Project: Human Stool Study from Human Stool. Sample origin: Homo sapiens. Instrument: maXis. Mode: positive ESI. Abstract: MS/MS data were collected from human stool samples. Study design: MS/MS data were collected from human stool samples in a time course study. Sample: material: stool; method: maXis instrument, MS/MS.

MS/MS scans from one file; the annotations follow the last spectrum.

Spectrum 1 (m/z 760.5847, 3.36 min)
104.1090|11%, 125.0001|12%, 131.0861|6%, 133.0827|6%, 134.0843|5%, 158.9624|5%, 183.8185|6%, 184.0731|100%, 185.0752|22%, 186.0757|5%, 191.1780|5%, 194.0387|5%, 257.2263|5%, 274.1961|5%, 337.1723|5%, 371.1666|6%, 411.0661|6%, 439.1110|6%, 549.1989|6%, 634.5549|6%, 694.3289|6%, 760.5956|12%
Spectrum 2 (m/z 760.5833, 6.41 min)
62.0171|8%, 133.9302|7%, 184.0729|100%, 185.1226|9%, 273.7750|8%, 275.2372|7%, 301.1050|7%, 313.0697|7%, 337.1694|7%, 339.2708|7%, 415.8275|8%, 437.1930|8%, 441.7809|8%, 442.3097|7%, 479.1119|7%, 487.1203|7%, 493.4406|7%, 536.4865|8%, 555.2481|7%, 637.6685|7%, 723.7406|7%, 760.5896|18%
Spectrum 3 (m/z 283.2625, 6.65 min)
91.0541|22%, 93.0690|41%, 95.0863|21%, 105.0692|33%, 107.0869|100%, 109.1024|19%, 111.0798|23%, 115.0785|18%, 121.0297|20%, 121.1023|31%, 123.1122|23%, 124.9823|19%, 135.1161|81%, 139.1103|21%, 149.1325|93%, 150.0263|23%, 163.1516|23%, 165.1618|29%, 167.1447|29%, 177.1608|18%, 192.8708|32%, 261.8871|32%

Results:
1 (760.5847): [M+H]+ of PC 34:1, C42H82NO8P (rule-based lipid annotation). Only the total of carbons and double bonds is known.
Assigned peaks: m/z 257.2263 C19H29+; m/z 191.1780 C14H23+; m/z 184.0731 C5H15NO4P+; m/z 131.0861 C10H11+; m/z 125.0001 C2H6O4P+
2 (760.5833): [M+H]+ of PC 34:1, C42H82NO8P (rule-based lipid annotation).
Assigned peaks: m/z 760.5896 C42H83NO8P+ precursor; m/z 536.4865 C30H67NO4P+; m/z 493.4406 C28H62O4P+; m/z 442.3097 C24H45NO4P+; m/z 339.2708 C24H35O+; m/z 275.2372 C19H31O+; m/z 184.0729 C5H15NO4P+
3 (283.2625): Composition C18H35O2+; not identified further. Confidence 0.93.
Assigned peaks: m/z 167.1447 C11H19O+; m/z 149.1325 C11H17+; m/z 139.1103 C9H15O+; m/z 135.1161 C10H15+; m/z 121.1023 C9H13+; m/z 111.0798 C7H11O+; m/z 109.1024 C8H13+; m/z 107.0869 C8H11+; m/z 105.0692 C8H9+; m/z 95.0863 C7H11+; m/z 93.0690 C7H9+; m/z 91.0541 C7H7+
